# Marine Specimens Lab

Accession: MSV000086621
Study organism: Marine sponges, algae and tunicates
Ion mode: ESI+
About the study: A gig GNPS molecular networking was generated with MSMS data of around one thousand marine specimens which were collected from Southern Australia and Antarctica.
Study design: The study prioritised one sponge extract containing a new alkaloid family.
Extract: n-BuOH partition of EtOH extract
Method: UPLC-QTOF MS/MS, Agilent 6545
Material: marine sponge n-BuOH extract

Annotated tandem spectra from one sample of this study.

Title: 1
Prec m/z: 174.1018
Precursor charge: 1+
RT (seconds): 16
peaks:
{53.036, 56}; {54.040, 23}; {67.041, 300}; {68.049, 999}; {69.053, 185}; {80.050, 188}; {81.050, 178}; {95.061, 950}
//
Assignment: Best ion formula, uncertain: C10H12N3+. Confidence 0.62.
Possible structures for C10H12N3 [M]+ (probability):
- c1cc[n+](CCc2cnc[nH]2)cc1 (in silico) 0.18
- none of these 0.82
Assigned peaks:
- 68.049: C4H6N+ (C6H6N2 lost)
- 80.050: C5H6N+ (C5H6N2 lost)
- 95.061: C5H7N2+ (C5H5N lost)

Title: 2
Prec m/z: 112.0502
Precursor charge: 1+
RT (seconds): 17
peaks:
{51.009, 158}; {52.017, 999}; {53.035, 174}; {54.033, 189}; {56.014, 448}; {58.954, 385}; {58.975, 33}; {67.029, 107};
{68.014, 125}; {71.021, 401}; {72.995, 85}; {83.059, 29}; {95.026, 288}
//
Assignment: The ion is C4H6N3O+. Confidence 0.98.
Assigned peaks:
- 52.017: C3H2N+ (CH4N2O lost)
- 54.033: C3H4N+ (CH2N2O lost)
- 56.014: C2H2NO+ (C2H4N2 lost)
- 67.029: C3H3N2+ (CH3NO lost)
- 68.014: C3H2NO+ (CH4N2 lost)

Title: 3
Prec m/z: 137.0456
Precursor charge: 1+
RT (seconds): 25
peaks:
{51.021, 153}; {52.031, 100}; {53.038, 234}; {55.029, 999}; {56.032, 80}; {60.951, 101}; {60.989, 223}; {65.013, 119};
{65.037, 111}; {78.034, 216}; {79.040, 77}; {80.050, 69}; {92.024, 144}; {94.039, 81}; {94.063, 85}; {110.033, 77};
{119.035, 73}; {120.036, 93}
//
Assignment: Ion C5H5N4O+, likely [M+H]+ of C5H4N4O; structure open. Confidence 0.96.
Possible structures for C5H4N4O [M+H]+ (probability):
- Hypoxanthine, Oc1ncnc2nc[nH]c12 0.29
- Allopurinol, Oc1ncnc2n[nH]cc12 0.21
- 8H-purin-2-ol, Oc1ncc2c(n1)=NCN=2 0.06
- 1H-imidazo[4,5-d][1,2,6]oxadiazepine, C1=NOC=Nc2nc[nH]c21 0.04
- none of these 0.40
Assigned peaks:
- 55.029: C2H3N2+ (C3H2N2O lost)
- 65.013: C3HN2+ (C2H4N2O lost)
- 92.024: C4H2N3+ (CH3NO lost)
- 94.039: C4H4N3+ (HNCO lost)
- 110.033: C4H4N3O+ (HCN lost)
- 119.035: C5H3N4+ (H2O lost)

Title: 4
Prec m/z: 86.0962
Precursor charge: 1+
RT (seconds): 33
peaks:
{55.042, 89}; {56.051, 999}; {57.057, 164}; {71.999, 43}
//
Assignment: Ion C5H12N+, likely [M+H]+ of C5H11N; structure open. Class: Organonitrogen compounds. Confidence 0.90.
Possible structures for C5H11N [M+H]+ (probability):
- 1-propylaziridine, CCCN1CC1 0.18
- N,N-dimethylprop-2-en-1-amine, C=CCN(C)C 0.07
- 2-ethyl-1-methylaziridine, CCC1CN1C 0.07
- none of these 0.68
Assigned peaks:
- 56.051: C3H6N+ (C2H6 lost)

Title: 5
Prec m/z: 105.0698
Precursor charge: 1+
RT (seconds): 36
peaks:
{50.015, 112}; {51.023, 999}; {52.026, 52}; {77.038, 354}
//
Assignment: The ion is C8H9+. Confidence 1.00.
Assigned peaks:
- 51.023: C4H3+ (C4H6 lost)
- 77.038: C6H5+ (C2H4 lost)
